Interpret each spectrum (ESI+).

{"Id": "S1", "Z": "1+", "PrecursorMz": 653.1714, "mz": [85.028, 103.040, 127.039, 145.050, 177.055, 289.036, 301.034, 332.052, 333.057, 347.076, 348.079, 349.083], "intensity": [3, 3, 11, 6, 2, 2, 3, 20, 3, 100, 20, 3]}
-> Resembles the [M+H]+ spectrum of Spinacetin 3-gentiobioside (COc1cc(-c2oc3cc(O)c(OC)c(O)c3c(=O)c2OC2OC(COC3OC(CO)C(O)C(O)C3O)C(O)C(O)C2O)ccc1O, m/z 671.1818); the precursor differs by -H2O. Ion formula C29H33O17+. Probably water lost: an anhydro form, or an in-source dehydration ion of the same compound; the site is not known. The formula is firmer than the structure. Retention time: 175 s.
Assigned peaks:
347.076: C17H15O8+
332.052: C16H12O8+•
145.050: C6H9O4+
127.039: C6H7O3+
85.028: C4H5O2+

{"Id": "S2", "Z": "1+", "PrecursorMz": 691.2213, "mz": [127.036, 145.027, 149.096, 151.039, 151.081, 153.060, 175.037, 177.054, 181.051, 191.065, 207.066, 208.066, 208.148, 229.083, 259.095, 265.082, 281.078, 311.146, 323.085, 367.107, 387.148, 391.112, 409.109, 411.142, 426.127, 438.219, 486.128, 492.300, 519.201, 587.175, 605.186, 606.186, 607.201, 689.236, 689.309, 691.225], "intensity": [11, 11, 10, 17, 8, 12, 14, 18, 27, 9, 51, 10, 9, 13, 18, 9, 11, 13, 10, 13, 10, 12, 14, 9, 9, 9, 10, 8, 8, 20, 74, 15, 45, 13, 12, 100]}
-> Ion formula C31H40NaO16+; adduct and structure open. Estimated probability 0.91. Retention time: 188 s.
Assigned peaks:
691.225: precursor
519.201: C30H31O8+
426.127: C21H23NaO8+•
411.142: C21H24NaO7+
409.109: C17H22NaO10+
367.107: C10H23O14+
311.146: C14H24NaO6+
281.078: C15H14NaO4+
259.095: C13H16NaO4+
229.083: C12H14NaO3+
207.066: C11H11O4+
175.037: C8H8NaO3+
151.039: C8H7O3+
149.096: C10H13O+
145.027: C7H6NaO2+
127.036: C4H8NaO3+

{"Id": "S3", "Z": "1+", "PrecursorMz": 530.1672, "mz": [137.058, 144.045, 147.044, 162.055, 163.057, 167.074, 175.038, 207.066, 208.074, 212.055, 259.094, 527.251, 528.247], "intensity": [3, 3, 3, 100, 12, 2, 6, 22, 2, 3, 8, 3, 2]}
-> Likely formula C26H27NO11 ([M+H]+, ion C26H28NO11+). Estimated probability 0.96. Retention time: 197 s.
Assigned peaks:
207.066: C11H11O4+
175.038: C10H7O3+
162.055: C9H8NO2+

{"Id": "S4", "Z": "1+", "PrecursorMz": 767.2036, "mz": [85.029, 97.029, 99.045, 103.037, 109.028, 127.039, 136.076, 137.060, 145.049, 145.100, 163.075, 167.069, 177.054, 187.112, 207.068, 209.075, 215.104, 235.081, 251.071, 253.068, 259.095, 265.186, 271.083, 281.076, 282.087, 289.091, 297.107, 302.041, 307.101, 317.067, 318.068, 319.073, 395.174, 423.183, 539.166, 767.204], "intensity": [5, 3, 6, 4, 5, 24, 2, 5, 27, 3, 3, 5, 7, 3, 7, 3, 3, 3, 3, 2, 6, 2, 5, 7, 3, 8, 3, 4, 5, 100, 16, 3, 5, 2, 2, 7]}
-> Ion formula C34H39O20+; adduct and structure open. Estimated probability 0.98. Retention time: 208 s.
Assigned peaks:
767.204: precursor
317.067: C16H13O7+
307.101: C12H19O9+
289.091: C12H17O8+
259.095: C15H15O4+
177.054: C10H9O3+
145.049: C6H9O4+
137.060: C8H9O2+
127.039: C6H7O3+
109.028: C6H5O2+
99.045: C5H7O2+
85.029: C4H5O2+

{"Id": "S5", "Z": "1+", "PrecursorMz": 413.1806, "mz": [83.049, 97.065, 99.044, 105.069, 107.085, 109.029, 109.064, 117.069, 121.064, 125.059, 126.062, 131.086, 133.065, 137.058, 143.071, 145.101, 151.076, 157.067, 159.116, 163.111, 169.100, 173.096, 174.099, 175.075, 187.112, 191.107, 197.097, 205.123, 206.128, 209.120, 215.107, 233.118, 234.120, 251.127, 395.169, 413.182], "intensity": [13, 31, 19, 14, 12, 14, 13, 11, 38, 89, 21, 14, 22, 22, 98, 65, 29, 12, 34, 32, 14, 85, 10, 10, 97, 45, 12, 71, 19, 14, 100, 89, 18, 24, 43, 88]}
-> Ion formula C20H29O9+; adduct and structure open. Estimated probability 1.00. Retention time: 209 s.
Assigned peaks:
413.182: precursor
395.169: C20H27O8+
251.127: C14H19O4+
233.118: C14H17O3+
215.107: C14H15O2+
191.107: C12H15O2+
187.112: C13H15O+
175.075: C11H11O2+
173.096: C12H13O+
151.076: C9H11O2+
145.101: C11H13+
143.071: C7H11O3+
133.065: C9H9O+
131.086: C10H11+
125.059: C7H9O2+
117.069: C9H9+
109.064: C7H9O+
109.029: C6H5O2+
107.085: C8H11+
105.069: C8H9+
99.044: C5H7O2+
97.065: C6H9O+
83.049: C5H7O+

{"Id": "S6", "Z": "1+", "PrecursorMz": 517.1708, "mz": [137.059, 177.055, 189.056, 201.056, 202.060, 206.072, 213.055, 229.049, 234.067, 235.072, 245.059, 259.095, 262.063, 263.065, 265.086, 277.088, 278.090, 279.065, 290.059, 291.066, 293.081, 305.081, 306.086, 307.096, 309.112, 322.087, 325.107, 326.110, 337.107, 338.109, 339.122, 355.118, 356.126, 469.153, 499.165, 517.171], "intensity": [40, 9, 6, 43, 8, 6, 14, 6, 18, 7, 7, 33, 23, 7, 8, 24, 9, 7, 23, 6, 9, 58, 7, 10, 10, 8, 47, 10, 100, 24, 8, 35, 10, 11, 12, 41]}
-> Ion formula C26H29O11+; adduct and structure open. Estimated probability 0.99. Retention time: 211 s.
Assigned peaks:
517.171: precursor
355.118: C20H19O6+
339.122: C20H19O5+
337.107: C20H17O5+
325.107: C19H17O5+
309.112: C19H17O4+
307.096: C19H15O4+
305.081: C19H13O4+
293.081: C18H13O4+
291.066: C18H11O4+
279.065: C17H11O4+
265.086: C17H13O3+
262.063: C17H10O3+•
245.059: C17H9O2+
234.067: C16H10O2+•
229.049: C13H9O4+
213.055: C13H9O3+
177.055: C10H9O3+
137.059: C8H9O2+

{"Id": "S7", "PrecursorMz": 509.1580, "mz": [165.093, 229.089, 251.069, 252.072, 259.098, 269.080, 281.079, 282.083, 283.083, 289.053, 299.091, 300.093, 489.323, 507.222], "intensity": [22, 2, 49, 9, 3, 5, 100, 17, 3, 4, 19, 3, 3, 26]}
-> No annotation. Retention time: 229 s.

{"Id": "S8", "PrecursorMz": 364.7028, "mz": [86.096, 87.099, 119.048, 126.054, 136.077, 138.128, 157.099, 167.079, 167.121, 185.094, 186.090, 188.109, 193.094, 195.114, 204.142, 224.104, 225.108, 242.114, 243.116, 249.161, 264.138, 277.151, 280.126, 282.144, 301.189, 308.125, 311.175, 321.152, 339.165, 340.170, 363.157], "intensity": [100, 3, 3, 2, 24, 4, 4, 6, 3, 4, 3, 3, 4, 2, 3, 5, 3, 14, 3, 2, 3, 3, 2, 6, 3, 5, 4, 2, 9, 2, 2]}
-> Unknown. Retention time: 234 s.

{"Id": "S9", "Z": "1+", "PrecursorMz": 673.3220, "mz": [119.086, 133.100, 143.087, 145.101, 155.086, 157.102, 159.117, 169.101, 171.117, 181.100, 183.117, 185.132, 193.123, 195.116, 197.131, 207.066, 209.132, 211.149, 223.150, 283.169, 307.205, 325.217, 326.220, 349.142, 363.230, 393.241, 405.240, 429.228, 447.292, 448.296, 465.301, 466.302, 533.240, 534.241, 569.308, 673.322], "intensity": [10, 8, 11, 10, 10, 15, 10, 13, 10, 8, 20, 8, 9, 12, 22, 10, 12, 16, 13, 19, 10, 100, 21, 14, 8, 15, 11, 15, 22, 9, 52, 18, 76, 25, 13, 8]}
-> Formula C36H39F3N8O2 ([M+H]+), rings plus double bonds: 20. No structure assigned. Retention time: 236 s.
Assigned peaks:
673.322: precursor
429.228: C26H29N4O2+
207.066: C12H7N4+
193.123: C12H17O2+
143.087: C8H12FO+

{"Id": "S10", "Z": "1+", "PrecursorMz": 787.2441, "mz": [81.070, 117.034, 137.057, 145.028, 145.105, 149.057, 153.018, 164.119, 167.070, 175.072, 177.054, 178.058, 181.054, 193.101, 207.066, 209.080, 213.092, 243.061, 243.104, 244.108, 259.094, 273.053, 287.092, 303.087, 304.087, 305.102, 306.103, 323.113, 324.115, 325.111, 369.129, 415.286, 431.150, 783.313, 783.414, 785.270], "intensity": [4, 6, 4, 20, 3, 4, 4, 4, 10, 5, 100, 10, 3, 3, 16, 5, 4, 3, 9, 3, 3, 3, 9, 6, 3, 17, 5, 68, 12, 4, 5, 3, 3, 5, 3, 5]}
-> Likely formula C38H42O18 ([M+H]+, ion C38H43O18+). Estimated probability 0.94. Retention time: 244 s.
Assigned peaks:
323.113: C16H19O7+
305.102: C16H17O6+
303.087: C16H15O6+
287.092: C16H15O5+
213.092: C14H13O2+
209.080: C11H13O4+
207.066: C11H11O4+
177.054: C10H9O3+
167.070: C9H11O3+
145.028: C9H5O2+
117.034: C8H5O+

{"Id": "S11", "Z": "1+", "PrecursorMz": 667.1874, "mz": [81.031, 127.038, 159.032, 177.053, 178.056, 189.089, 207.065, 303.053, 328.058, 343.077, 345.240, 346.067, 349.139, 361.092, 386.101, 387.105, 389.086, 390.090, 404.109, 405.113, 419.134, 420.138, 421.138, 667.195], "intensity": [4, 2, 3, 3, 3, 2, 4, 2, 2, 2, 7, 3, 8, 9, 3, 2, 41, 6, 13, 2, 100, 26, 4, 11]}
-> Likely formula C30H34O17 ([M+H]+, ion C30H35O17+). Class: Flavonoids. Estimated probability 0.96. Retention time: 248 s.
Assigned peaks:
667.195: precursor
419.134: C21H23O9+
404.109: C20H20O9+•
389.086: C19H17O9+
361.092: C18H17O8+
207.065: C11H11O4+

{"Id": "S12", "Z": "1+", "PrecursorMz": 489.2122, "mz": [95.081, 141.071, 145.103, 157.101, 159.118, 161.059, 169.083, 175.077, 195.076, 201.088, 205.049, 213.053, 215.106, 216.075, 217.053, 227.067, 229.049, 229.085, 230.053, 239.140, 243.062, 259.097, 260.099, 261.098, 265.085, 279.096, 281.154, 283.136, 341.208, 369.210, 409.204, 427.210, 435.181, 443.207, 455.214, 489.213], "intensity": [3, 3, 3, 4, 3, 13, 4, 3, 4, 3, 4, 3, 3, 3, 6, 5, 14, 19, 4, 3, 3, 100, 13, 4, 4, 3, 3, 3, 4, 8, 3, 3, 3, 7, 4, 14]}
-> Ion formula C26H33O9+; adduct and structure open. Estimated probability 0.91. Retention time: 259 s.
Assigned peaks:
489.213: precursor
443.207: C25H31O7+
265.085: C17H13O3+
259.097: C15H15O4+
229.085: C14H13O3+
229.049: C13H9O4+
205.049: C11H9O4+
161.059: C10H9O2+

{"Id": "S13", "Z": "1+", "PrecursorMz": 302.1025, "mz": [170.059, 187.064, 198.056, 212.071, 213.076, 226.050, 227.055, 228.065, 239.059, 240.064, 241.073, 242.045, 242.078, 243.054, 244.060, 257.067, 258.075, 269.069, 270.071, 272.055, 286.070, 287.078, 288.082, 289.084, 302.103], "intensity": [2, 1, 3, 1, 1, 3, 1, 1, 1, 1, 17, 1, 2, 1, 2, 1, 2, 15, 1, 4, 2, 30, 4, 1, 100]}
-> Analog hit: 2-hydroxy-1,3-dimethoxy-10-methylacridin-9-one | COc1cc2c(c(OC)c1O)c(=O)c1ccccc1n2C | [M+H]+ | delta +15.9949 | +O. Ion C16H16NO5+, neutral C16H15NO5. Most simply an extra oxygen (hydroxylated or oxidized form), position undetermined. The scaffold is a hypothesis. Retention time: 262 s.
Assigned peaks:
302.103: precursor
287.078: C15H13NO5+•
272.055: C14H10NO5+
269.069: C15H11NO4+•
244.060: C13H10NO4+
242.045: C13H8NO4+
241.073: C14H11NO3+•
228.065: C13H10NO3+
226.050: C13H8NO3+
213.076: C10H13O5+
212.071: C13H10NO2+
198.056: C12H8NO2+
170.059: C11H8NO+

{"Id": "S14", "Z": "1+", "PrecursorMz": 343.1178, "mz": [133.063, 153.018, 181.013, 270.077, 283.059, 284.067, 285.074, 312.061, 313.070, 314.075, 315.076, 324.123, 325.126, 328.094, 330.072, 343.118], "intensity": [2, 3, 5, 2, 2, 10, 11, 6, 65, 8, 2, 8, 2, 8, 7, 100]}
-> 6-Demethoxytangeretin, COc1ccc(-c2cc(=O)c3c(OC)cc(OC)c(OC)c3o2)cc1 or a close isomer (C19H18O6, [M+H]+). Class: Flavonoids. Estimated probability 0.90. Retention time: 295 s.
Assigned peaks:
343.118: precursor
328.094: C18H16O6+•
313.070: C17H13O6+
284.067: C16H12O5+•
181.013: C8H5O5+
153.018: C7H5O4+
Chance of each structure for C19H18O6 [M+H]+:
6-Demethoxytangeretin, COc1ccc(-c2cc(=O)c3c(OC)cc(OC)c(OC)c3o2)cc1: 25%
Scutellarein tetramethyl ether, COc1ccc(-c2cc(=O)c3c(OC)c(OC)c(OC)cc3o2)cc1: 8%
not listed: 67%

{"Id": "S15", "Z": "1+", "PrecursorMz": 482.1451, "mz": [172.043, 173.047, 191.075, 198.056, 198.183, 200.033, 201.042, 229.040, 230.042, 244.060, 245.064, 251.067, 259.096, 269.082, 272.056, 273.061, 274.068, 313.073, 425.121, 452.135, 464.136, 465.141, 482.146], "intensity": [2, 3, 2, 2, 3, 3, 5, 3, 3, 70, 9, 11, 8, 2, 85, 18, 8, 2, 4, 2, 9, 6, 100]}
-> Likely formula C25H23NO9 ([M+H]+, ion C25H24NO9+). Estimated probability 0.94. Retention time: 314 s.
Assigned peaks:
482.146: precursor
272.056: C14H10NO5+
259.096: C15H15O4+
244.060: C13H10NO4+

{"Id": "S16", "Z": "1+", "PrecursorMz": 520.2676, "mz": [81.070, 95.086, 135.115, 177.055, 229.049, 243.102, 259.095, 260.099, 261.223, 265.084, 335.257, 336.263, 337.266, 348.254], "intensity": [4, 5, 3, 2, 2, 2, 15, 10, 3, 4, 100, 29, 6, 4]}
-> Ion formula C24H43NO9P+; adduct and structure open. Estimated probability 1.00. Retention time: 373 s.
Assigned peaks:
335.257: C21H35O3+
259.095: C15H15O4+
95.086: C7H11+
81.070: C6H9+

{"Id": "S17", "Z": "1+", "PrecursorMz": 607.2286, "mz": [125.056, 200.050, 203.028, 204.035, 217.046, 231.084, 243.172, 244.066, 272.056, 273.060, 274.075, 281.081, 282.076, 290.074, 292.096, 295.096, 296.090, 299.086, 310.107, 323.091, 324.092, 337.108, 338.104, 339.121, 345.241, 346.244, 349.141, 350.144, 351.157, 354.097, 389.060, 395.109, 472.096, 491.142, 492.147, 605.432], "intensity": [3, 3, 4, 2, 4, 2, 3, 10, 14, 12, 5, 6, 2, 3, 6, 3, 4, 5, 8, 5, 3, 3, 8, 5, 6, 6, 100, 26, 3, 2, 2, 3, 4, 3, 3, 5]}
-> Ion C33H36FN2O6S+; neutral C33H35FN2O6S, RDBE 17; structure open. Retention time: 389 s.
Assigned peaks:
349.141: C23H22FS+
296.090: C18H15FNS+
292.096: C18H14NO3+
244.066: C7H15FNO5S+

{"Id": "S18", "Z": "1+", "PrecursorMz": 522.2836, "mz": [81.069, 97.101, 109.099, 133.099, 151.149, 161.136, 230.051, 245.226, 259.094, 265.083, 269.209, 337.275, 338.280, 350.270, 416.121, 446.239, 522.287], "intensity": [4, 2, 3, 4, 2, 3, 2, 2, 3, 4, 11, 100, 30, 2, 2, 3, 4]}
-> Ion formula C24H45NO9P+; adduct and structure open. Class: Glycerophospholipids. Estimated probability 0.99. Retention time: 403 s.
Assigned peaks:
522.287: precursor
337.275: C21H37O3+
265.083: C10H18O6P+
81.069: C6H9+

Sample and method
Organism or sample type: Citrus sinensis
MS platform: maXis 4G
Preparation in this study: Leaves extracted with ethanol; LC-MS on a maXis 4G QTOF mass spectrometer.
Material: leaf
Extract: ethanol
Method: maXis 4G LC-MS
Title: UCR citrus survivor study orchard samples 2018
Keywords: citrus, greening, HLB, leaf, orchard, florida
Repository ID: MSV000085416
